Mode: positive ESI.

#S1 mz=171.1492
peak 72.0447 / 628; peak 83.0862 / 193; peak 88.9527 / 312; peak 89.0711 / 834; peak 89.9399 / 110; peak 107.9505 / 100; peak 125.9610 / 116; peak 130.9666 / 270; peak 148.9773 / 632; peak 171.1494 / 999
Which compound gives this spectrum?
Ion formula C9H19N2O+; adduct and structure open. Estimated probability 0.96. tR 5.4 min.
Peaks: 171.1494 C9H19N2O+ precursor; 89.0711 C3H9N2O+ loss of C6H10; 83.0862 C6H11+ loss of C3H8N2O; 72.0447 C3H6NO+ loss of C6H13N
Ranked candidates for C9H18N2O [M+H]+: 3-Cyclohexyl-1,1-dimethylurea, CN(C)C(=O)NC1CCCCC1 (0.38); none of these (0.62)

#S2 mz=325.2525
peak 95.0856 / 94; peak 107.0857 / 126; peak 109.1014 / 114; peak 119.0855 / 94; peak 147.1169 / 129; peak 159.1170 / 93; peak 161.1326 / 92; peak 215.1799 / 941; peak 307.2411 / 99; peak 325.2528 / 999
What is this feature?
Ion formula C23H33O+; adduct and structure open. Estimated probability 0.99. tR 5.4 min.
Peaks: 325.2528 C23H33O+ precursor; 307.2411 C23H31+ loss of H2O; 215.1799 C16H23+; 161.1326 C12H17+; 159.1170 C12H15+; 147.1169 C11H15+; 119.0855 C9H11+; 109.1014 C8H13+; 107.0857 C8H11+; 95.0856 C7H11+

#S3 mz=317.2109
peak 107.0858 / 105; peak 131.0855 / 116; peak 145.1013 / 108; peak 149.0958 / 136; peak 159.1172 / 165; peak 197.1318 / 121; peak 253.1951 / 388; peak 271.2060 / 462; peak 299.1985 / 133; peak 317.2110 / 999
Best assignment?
Ion formula C20H29O3+; adduct and structure open. Estimated probability 1.00. tR 5.4 min.
Peaks: 317.2110 C20H29O3+ precursor; 271.2060 C19H27O+ loss of CH2O2; 253.1951 C19H25+ loss of CH2O2 + H2O; 197.1318 C15H17+; 159.1172 C12H15+; 149.0958 C10H13O+; 145.1013 C11H13+; 131.0855 C10H11+; 107.0858 C8H11+

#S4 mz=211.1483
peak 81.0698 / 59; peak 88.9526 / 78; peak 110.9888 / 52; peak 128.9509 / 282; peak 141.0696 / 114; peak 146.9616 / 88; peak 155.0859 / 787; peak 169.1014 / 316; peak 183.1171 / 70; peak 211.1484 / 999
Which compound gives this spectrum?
Ion formula C16H19+; adduct and structure open. Estimated probability 0.98. tR 5.4 min.
Peaks: 211.1484 C16H19+ precursor; 183.1171 C14H15+ loss of C2H4; 169.1014 C13H13+ loss of C3H6; 155.0859 C12H11+ loss of C4H8; 141.0696 C11H9+ loss of C5H10; 81.0698 C6H9+

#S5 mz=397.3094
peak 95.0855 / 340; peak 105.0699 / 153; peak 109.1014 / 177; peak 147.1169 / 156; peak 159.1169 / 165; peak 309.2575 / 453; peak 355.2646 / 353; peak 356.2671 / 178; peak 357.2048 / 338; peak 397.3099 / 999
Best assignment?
Ion formula C27H41O2+; adduct and structure open. Class: Steroids and steroid derivatives. Estimated probability 0.97. tR 5.4 min.
Peaks: 397.3099 C27H41O2+ precursor; 355.2646 C24H35O2+ loss of C3H6; 309.2575 C23H33+ loss of C4H8O2; 159.1169 C12H15+; 147.1169 C11H15+; 109.1014 C8H13+; 105.0699 C8H9+; 95.0855 C7H11+

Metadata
Sample origin: Rattus norvegicus
Instrument: Q Exactive
Preparation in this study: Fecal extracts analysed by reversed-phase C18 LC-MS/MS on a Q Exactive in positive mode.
This injection: treatment: control diet; material: feces; setting: chronic disruption of rhythms
Data set: ONR Primary - Rat - fecal
Tags: ONR, Stool, metabolomics, sleep, GNPS
